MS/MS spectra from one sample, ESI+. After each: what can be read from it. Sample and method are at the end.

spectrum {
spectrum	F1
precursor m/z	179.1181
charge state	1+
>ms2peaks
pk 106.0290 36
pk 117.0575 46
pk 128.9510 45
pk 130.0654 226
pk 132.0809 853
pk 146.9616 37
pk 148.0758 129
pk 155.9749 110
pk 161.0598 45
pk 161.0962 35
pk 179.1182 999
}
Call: Ion formula C10H15N2O+; adduct and structure open. Likely class: Pyridines and derivatives. Observed at 0.9 min.
Peak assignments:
m/z 106.0290 C6H4NO+
m/z 130.0654 C9H8N+
m/z 132.0809 C9H10N+
m/z 148.0758 C9H10NO+
m/z 179.1182 precursor

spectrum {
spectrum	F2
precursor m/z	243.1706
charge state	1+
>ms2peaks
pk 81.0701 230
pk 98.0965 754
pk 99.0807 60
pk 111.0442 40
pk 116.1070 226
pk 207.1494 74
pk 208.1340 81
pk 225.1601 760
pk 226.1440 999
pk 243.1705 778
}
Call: Ion formula C12H23N2O3+; adduct and structure open. Observed at 1.2 min.
Peak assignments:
m/z 81.0701 C6H9+
m/z 98.0965 C6H12N+
m/z 99.0807 C6H11O+
m/z 111.0442 C6H7O2+
m/z 116.1070 C6H14NO+
m/z 207.1494 C12H19N2O+
m/z 208.1340 C12H18NO2+
m/z 225.1601 C12H21N2O2+
m/z 226.1440 C12H20NO3+
m/z 243.1705 precursor

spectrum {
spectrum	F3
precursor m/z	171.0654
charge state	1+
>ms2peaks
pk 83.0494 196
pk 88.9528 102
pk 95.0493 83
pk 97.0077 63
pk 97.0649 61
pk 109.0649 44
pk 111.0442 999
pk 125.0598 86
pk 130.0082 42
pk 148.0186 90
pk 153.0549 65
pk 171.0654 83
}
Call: Ion formula C8H11O4+; adduct and structure open. Observed at 1.3 min.
Peak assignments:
m/z 83.0494 C5H7O+
m/z 95.0493 C6H7O+
m/z 97.0649 C6H9O+
m/z 109.0649 C7H9O+
m/z 111.0442 C6H7O2+
m/z 125.0598 C7H9O2+
m/z 153.0549 C8H9O3+
m/z 171.0654 precursor

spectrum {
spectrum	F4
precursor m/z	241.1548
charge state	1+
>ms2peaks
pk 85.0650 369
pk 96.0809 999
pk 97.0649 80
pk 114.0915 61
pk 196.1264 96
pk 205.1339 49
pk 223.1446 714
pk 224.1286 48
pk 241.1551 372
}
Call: Ion formula C12H21N2O3+; adduct and structure open. Observed at 1.6 min.
Peak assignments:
m/z 85.0650 C5H9O+
m/z 96.0809 C6H10N+
m/z 97.0649 C6H9O+
m/z 114.0915 C6H12NO+
m/z 205.1339 C12H17N2O+
m/z 223.1446 C12H19N2O2+
m/z 224.1286 C12H18NO3+
m/z 241.1551 precursor

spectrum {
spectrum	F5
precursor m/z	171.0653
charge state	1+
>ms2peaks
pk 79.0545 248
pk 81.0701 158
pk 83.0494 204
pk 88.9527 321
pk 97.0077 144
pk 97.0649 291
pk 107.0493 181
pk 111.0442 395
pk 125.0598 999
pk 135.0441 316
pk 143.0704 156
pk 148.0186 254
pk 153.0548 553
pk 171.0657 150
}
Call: Ion formula C8H11O4+; adduct and structure open. Observed at 2.1 min.
Peak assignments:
m/z 79.0545 C6H7+
m/z 81.0701 C6H9+
m/z 83.0494 C5H7O+
m/z 97.0649 C6H9O+
m/z 107.0493 C7H7O+
m/z 111.0442 C6H7O2+
m/z 125.0598 C7H9O2+
m/z 135.0441 C8H7O2+
m/z 143.0704 C7H11O3+
m/z 153.0548 C8H9O3+
m/z 171.0657 precursor

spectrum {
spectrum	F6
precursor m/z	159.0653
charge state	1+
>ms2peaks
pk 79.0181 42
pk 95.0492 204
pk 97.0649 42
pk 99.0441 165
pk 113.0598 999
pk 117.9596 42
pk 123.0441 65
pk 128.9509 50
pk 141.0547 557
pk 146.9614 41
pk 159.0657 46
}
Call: Likely formula C7H10O4 ([M+H]+, ion C7H11O4+). Observed at 2.1 min.
Peak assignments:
m/z 79.0181 C5H3O+
m/z 95.0492 C6H7O+
m/z 97.0649 C6H9O+
m/z 99.0441 C5H7O2+
m/z 113.0598 C6H9O2+
m/z 123.0441 C7H7O2+
m/z 141.0547 C7H9O3+
m/z 159.0657 precursor

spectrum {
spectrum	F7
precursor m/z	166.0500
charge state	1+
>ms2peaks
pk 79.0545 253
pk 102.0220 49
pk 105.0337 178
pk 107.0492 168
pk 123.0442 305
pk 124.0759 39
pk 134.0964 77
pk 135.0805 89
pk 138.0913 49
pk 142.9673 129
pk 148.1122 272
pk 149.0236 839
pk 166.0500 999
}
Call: Ion formula C8H8NO3+; adduct and structure open. Observed at 2.3 min.
Peak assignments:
m/z 79.0545 C6H7+
m/z 105.0337 C7H5O+
m/z 107.0492 C7H7O+
m/z 123.0442 C7H7O2+
m/z 149.0236 C8H5O3+
m/z 166.0500 precursor

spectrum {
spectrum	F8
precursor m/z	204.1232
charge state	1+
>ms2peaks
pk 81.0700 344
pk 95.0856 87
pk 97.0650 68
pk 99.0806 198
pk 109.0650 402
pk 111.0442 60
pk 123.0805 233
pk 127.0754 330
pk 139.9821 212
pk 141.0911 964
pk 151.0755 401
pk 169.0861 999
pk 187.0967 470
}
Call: Likely formula C9H14O4 ([M+NH4]+, ion C9H18NO4+). Observed at 2.3 min.
Peak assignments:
m/z 81.0700 C6H9+
m/z 95.0856 C7H11+
m/z 97.0650 C6H9O+
m/z 99.0806 C6H11O+
m/z 109.0650 C7H9O+
m/z 111.0442 C6H7O2+
m/z 123.0805 C8H11O+
m/z 127.0754 C7H11O2+
m/z 141.0911 C8H13O2+
m/z 151.0755 C9H11O2+
m/z 169.0861 C9H13O3+
m/z 187.0967 C9H15O4+

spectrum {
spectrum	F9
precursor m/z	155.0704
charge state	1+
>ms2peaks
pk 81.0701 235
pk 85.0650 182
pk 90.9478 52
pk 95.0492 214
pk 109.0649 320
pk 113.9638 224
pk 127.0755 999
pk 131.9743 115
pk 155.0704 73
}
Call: Ion formula C8H11O3+; adduct and structure open. Observed at 2.4 min.
Peak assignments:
m/z 81.0701 C6H9+
m/z 85.0650 C5H9O+
m/z 95.0492 C6H7O+
m/z 109.0649 C7H9O+
m/z 127.0755 C7H11O2+
m/z 155.0704 precursor

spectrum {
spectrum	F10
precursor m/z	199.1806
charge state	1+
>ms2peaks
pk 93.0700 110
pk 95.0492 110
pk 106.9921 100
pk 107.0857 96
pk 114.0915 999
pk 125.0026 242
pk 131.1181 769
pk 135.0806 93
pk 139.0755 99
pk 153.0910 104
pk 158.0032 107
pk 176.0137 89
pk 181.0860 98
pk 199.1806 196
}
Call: Likely formula C11H22N2O ([M+H]+, ion C11H23N2O+). Observed at 2.4 min.
Peak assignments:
m/z 93.0700 C7H9+
m/z 95.0492 C6H7O+
m/z 107.0857 C8H11+
m/z 114.0915 C6H12NO+
m/z 131.1181 C6H15N2O+
m/z 199.1806 precursor
Possible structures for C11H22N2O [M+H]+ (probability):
CC(=O)NCCCCNC1CCCC1: 16%
none of these: 84%

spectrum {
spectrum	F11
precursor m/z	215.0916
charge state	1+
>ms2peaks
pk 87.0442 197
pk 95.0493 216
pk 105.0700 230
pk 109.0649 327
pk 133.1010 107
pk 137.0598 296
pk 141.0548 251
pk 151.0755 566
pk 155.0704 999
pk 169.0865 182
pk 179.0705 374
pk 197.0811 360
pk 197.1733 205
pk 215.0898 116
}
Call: Ion formula C10H15O5+; adduct and structure open. Observed at 2.6 min.
Peak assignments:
m/z 87.0442 C4H7O2+
m/z 95.0493 C6H7O+
m/z 105.0700 C8H9+
m/z 109.0649 C7H9O+
m/z 137.0598 C8H9O2+
m/z 141.0548 C7H9O3+
m/z 151.0755 C9H11O2+
m/z 155.0704 C8H11O3+
m/z 169.0865 C9H13O3+
m/z 179.0705 C10H11O3+
m/z 197.0811 C10H13O4+
m/z 215.0898 precursor

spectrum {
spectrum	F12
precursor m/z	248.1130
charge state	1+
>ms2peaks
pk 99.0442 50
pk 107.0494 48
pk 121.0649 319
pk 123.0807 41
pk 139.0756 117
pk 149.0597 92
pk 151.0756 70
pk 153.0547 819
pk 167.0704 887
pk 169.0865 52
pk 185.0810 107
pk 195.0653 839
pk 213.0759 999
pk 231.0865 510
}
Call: Likely formula C10H14O6 ([M+NH4]+, ion C10H18NO6+). Observed at 2.6 min.
Peak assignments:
m/z 99.0442 C5H7O2+
m/z 107.0494 C7H7O+
m/z 121.0649 C8H9O+
m/z 123.0807 C8H11O+
m/z 139.0756 C8H11O2+
m/z 149.0597 C9H9O2+
m/z 151.0756 C9H11O2+
m/z 153.0547 C8H9O3+
m/z 167.0704 C9H11O3+
m/z 169.0865 C9H13O3+
m/z 185.0810 C9H13O4+
m/z 195.0653 C10H11O4+
m/z 213.0759 C10H13O5+
m/z 231.0865 C10H15O6+

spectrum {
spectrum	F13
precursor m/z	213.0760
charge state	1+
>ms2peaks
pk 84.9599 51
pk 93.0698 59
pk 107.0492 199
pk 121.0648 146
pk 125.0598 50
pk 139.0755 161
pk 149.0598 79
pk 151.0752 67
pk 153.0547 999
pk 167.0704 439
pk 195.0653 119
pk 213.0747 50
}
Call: Ion formula C10H13O5+; adduct and structure open. Co-elutes with F12, which gives this ion as a fragment: possibly formed in the source. Observed at 2.6 min.
Peak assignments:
m/z 93.0698 C7H9+
m/z 107.0492 C7H7O+
m/z 121.0648 C8H9O+
m/z 125.0598 C7H9O2+
m/z 139.0755 C8H11O2+
m/z 149.0598 C9H9O2+
m/z 151.0752 C9H11O2+
m/z 153.0547 C8H9O3+
m/z 167.0704 C9H11O3+
m/z 195.0653 C10H11O4+
m/z 213.0747 precursor

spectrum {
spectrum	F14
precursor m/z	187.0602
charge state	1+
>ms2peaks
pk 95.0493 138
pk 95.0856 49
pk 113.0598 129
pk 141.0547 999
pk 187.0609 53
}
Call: Ion formula C8H11O5+; adduct and structure open. Observed at 2.7 min.
Peak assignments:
m/z 95.0493 C6H7O+
m/z 113.0598 C6H9O2+
m/z 141.0547 C7H9O3+
m/z 187.0609 precursor

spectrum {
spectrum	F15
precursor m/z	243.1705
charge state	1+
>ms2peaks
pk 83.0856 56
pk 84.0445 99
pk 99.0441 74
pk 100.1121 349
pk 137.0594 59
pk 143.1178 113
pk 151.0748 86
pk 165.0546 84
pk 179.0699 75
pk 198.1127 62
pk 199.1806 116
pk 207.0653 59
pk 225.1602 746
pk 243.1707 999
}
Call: Likely formula C12H22N2O3 ([M+H]+, ion C12H23N2O3+). Observed at 2.7 min.
Peak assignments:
m/z 83.0856 C6H11+
m/z 84.0445 C4H6NO+
m/z 99.0441 C5H7O2+
m/z 100.1121 C6H14N+
m/z 143.1178 C7H15N2O+
m/z 151.0748 C9H11O2+
m/z 198.1127 C10H16NO3+
m/z 199.1806 C11H23N2O+
m/z 225.1602 C12H21N2O2+
m/z 243.1707 precursor

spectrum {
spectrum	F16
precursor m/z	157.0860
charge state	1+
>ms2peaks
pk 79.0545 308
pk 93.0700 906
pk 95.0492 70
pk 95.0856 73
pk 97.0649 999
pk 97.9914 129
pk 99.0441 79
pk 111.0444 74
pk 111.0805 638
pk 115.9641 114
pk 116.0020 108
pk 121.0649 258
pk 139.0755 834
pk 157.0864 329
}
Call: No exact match. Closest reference: Terrein, CC=CC1=CC(=O)C(O)C1O ([M+H]+ 155.0703), shifted by +2.0157 (+H2). That gives C8H12O3 ([M+H]+). The scaffold is a hypothesis. Observed at 2.8 min.
Peak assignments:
m/z 79.0545 C6H7+
m/z 93.0700 C7H9+
m/z 95.0492 C6H7O+
m/z 95.0856 C7H11+
m/z 97.0649 C6H9O+
m/z 111.0444 C6H7O2+
m/z 111.0805 C7H11O+
m/z 121.0649 C8H9O+
m/z 139.0755 C8H11O2+
m/z 157.0864 precursor

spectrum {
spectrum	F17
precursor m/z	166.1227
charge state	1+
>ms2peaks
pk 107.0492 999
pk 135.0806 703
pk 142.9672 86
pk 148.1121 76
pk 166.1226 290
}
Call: Ion formula C10H16NO+; adduct and structure open. Observed at 2.8 min.
Peak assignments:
m/z 107.0492 C7H7O+
m/z 135.0806 C9H11O+
m/z 148.1121 C10H14N+
m/z 166.1226 precursor

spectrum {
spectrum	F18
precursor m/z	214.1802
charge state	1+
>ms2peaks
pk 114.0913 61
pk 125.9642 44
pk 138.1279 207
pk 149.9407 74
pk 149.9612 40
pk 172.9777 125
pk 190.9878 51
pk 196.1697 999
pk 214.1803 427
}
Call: Likely formula C12H23NO2 ([M+H]+, ion C12H24NO2+). Observed at 2.8 min.
Peak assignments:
m/z 114.0913 C6H12NO+
m/z 138.1279 C9H16N+
m/z 196.1697 C12H22NO+
m/z 214.1803 precursor

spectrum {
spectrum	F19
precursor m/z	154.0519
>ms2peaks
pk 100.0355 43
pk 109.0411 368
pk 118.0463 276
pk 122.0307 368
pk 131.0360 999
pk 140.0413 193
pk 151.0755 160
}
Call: Unassigned. Observed at 2.9 min.

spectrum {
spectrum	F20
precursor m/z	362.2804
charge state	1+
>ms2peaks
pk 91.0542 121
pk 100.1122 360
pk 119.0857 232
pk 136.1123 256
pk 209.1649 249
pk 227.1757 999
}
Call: Ion formula probably C21H36N3O2+. Observed at 3.0 min.
Peak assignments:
m/z 91.0542 C7H7+
m/z 100.1122 C6H14N+
m/z 119.0857 C9H11+
m/z 136.1123 C9H14N+
m/z 209.1649 C12H21N2O+
m/z 227.1757 C12H23N2O2+

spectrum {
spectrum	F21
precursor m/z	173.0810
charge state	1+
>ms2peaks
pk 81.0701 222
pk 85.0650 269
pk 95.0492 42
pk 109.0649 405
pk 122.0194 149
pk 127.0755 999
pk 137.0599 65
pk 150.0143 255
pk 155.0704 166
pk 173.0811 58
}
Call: Likely formula C8H12O4 ([M+H]+, ion C8H13O4+). Observed at 3.0 min.
Peak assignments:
m/z 81.0701 C6H9+
m/z 85.0650 C5H9O+
m/z 95.0492 C6H7O+
m/z 109.0649 C7H9O+
m/z 127.0755 C7H11O2+
m/z 137.0599 C8H9O2+
m/z 155.0704 C8H11O3+
m/z 173.0811 precursor

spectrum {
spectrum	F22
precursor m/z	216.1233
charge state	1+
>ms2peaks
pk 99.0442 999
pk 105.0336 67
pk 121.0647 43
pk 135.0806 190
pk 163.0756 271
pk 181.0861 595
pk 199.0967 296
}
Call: Likely formula C10H14O4 ([M+NH4]+, ion C10H18NO4+). Observed at 3.1 min.
Peak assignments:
m/z 99.0442 C5H7O2+
m/z 105.0336 C7H5O+
m/z 121.0647 C8H9O+
m/z 135.0806 C9H11O+
m/z 163.0756 C10H11O2+
m/z 181.0861 C10H13O3+
m/z 199.0967 C10H15O4+

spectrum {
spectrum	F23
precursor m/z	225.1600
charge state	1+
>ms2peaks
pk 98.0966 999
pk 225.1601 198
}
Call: Ion formula C12H21N2O2+; adduct and structure open. Observed at 3.1 min.
Peak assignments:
m/z 98.0966 C6H12N+
m/z 225.1601 precursor

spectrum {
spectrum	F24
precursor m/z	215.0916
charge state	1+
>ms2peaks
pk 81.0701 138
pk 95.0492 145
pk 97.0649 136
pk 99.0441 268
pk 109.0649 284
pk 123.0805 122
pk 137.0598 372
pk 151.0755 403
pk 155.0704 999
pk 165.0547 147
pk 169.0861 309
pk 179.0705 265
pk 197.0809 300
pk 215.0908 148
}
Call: Ion formula C10H15O5+; adduct and structure open. Observed at 3.1 min.
Peak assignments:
m/z 81.0701 C6H9+
m/z 95.0492 C6H7O+
m/z 97.0649 C6H9O+
m/z 99.0441 C5H7O2+
m/z 109.0649 C7H9O+
m/z 123.0805 C8H11O+
m/z 137.0598 C8H9O2+
m/z 151.0755 C9H11O2+
m/z 155.0704 C8H11O3+
m/z 165.0547 C9H9O3+
m/z 169.0861 C9H13O3+
m/z 179.0705 C10H11O3+
m/z 197.0809 C10H13O4+
m/z 215.0908 precursor

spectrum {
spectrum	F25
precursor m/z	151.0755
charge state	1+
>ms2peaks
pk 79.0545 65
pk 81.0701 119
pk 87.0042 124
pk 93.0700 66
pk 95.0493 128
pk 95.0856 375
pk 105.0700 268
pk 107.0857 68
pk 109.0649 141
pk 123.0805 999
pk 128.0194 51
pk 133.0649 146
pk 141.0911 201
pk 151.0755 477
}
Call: Ion formula C9H11O2+; adduct and structure open. Possibly an in-source product of F24. Observed at 3.2 min.
Peak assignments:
m/z 79.0545 C6H7+
m/z 81.0701 C6H9+
m/z 93.0700 C7H9+
m/z 95.0493 C6H7O+
m/z 95.0856 C7H11+
m/z 105.0700 C8H9+
m/z 107.0857 C8H11+
m/z 109.0649 C7H9O+
m/z 123.0805 C8H11O+
m/z 133.0649 C9H9O+
m/z 151.0755 precursor

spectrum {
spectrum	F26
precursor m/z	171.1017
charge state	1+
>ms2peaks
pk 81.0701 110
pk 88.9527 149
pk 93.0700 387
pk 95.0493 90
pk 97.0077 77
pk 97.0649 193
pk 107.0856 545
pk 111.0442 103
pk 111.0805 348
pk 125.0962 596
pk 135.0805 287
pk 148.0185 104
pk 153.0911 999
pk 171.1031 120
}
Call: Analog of Terrein (CC=CC1=CC(=O)C(O)C1O); mass difference +16.0313, +CH4. So [M+H]+ of C9H14O3. The link is tentative. Observed at 3.6 min.
Peak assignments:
m/z 81.0701 C6H9+
m/z 93.0700 C7H9+
m/z 95.0493 C6H7O+
m/z 107.0856 C8H11+
m/z 111.0442 C6H7O2+
m/z 111.0805 C7H11O+
m/z 125.0962 C8H13O+
m/z 135.0805 C9H11O+
m/z 153.0911 C9H13O2+
m/z 171.1031 precursor

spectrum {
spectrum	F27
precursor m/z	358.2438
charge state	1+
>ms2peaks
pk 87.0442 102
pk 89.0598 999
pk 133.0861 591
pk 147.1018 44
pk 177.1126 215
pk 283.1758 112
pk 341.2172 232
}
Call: Likely formula C15H32O8 ([M+NH4]+, ion C15H36NO8+). Likely class: Organooxygen compounds. Observed at 3.8 min.
Peak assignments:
m/z 87.0442 C4H7O2+
m/z 89.0598 C4H9O2+
m/z 133.0861 C6H13O3+
m/z 147.1018 C7H15O3+
m/z 177.1126 C8H17O4+
m/z 283.1758 C12H27O7+
m/z 341.2172 C15H33O8+
Possible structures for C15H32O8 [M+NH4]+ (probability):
COCCOCCOCCOCCOCCOCCOCCO: 30%
OCCCOCCOCCOCCOCCOCCOCCO: 19%
CC(O)COCCOCCOCCOCCOCCOCCO: 17%
CC(CO)OCCOCCOCCOCCOCCOCCO (in silico): 3%
none of these: 31%

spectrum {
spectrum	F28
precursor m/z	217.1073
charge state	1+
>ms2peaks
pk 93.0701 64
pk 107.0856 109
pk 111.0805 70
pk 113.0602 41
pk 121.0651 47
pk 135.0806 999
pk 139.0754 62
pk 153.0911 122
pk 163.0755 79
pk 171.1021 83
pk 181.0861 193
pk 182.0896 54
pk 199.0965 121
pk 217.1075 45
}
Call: Ion formula C10H17O5+; adduct and structure open. Observed at 3.8 min.
Peak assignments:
m/z 93.0701 C7H9+
m/z 107.0856 C8H11+
m/z 111.0805 C7H11O+
m/z 113.0602 C6H9O2+
m/z 121.0651 C8H9O+
m/z 135.0806 C9H11O+
m/z 139.0754 C8H11O2+
m/z 153.0911 C9H13O2+
m/z 163.0755 C10H11O2+
m/z 171.1021 C9H15O3+
m/z 181.0861 C10H13O3+
m/z 199.0965 C10H15O4+
m/z 217.1075 precursor

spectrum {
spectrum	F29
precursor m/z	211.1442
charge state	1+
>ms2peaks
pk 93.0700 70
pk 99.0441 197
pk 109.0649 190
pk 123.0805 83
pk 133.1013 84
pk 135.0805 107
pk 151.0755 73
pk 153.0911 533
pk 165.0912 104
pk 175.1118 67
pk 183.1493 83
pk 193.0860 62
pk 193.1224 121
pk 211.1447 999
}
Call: Likely formula C11H18N2O2 ([M+H]+, ion C11H19N2O2+). Observed at 4.1 min.
Peak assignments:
m/z 93.0700 C7H9+
m/z 99.0441 C5H7O2+
m/z 109.0649 C7H9O+
m/z 123.0805 C8H11O+
m/z 133.1013 C10H13+
m/z 135.0805 C9H11O+
m/z 151.0755 C9H11O2+
m/z 153.0911 C9H13O2+
m/z 165.0912 C10H13O2+
m/z 183.1493 C10H19N2O+
m/z 211.1447 precursor

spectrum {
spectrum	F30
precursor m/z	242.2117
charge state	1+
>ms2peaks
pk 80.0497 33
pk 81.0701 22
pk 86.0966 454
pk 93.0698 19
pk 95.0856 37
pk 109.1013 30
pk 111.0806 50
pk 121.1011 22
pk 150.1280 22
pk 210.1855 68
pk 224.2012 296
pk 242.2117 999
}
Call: Likely formula C14H27NO2 ([M+H]+, ion C14H28NO2+). Observed at 4.2 min.
Peak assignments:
m/z 80.0497 C5H6N+
m/z 81.0701 C6H9+
m/z 86.0966 C5H12N+
m/z 93.0698 C7H9+
m/z 95.0856 C7H11+
m/z 109.1013 C8H13+
m/z 111.0806 C7H11O+
m/z 121.1011 C9H13+
m/z 210.1855 C13H24NO+
m/z 224.2012 C14H26NO+
m/z 242.2117 precursor

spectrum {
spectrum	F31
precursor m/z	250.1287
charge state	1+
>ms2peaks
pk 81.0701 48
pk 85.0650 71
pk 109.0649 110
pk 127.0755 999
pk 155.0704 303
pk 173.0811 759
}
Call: Likely formula C10H16O6 ([M+NH4]+, ion C10H20NO6+). Likely class: Carboxylic acids and derivatives. Observed at 4.2 min.
Peak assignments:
m/z 81.0701 C6H9+
m/z 85.0650 C5H9O+
m/z 109.0649 C7H9O+
m/z 127.0755 C7H11O2+
m/z 155.0704 C8H11O3+
m/z 173.0811 C8H13O4+
Possible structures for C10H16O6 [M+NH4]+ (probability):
4-acetyloxyoctanedioic acid, CC(=O)OC(CCCC(=O)O)CCC(=O)O: 10%
none of these: 90%

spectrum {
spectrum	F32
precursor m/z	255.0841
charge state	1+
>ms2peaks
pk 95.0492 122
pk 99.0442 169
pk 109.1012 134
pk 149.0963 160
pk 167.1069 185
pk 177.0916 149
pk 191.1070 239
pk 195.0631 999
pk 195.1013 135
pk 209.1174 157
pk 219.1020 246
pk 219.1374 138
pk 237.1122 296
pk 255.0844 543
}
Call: Ion formula C10H16NaO6+; adduct and structure open. Observed at 4.2 min.
Peak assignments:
m/z 95.0492 C6H7O+
m/z 99.0442 C5H7O2+
m/z 109.1012 C8H13+
m/z 195.0631 C8H12NaO4+
m/z 255.0844 precursor

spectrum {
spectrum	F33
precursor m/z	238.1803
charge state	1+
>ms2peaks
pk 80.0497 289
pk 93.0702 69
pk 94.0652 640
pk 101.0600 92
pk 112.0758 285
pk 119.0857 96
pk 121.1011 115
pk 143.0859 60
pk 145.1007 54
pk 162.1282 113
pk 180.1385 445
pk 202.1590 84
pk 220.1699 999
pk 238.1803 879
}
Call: Ion formula C14H24NO2+; adduct and structure open. Observed at 4.2 min.
Peak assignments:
m/z 80.0497 C5H6N+
m/z 93.0702 C7H9+
m/z 94.0652 C6H8N+
m/z 101.0600 C5H9O2+
m/z 112.0758 C6H10NO+
m/z 119.0857 C9H11+
m/z 121.1011 C9H13+
m/z 143.0859 C11H11+
m/z 145.1007 C11H13+
m/z 162.1282 C11H16N+
m/z 180.1385 C11H18NO+
m/z 202.1590 C14H20N+
m/z 220.1699 C14H22NO+
m/z 238.1803 precursor

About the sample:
Source given for the study: environmental samples
MS platform: Q Exactive
Material: aerosol filter extract
Data set: IB Spray-Bio-DOM 2019 - Non-targted Metabolomics from Seaspray-Aerosol and River and Ocean DOM
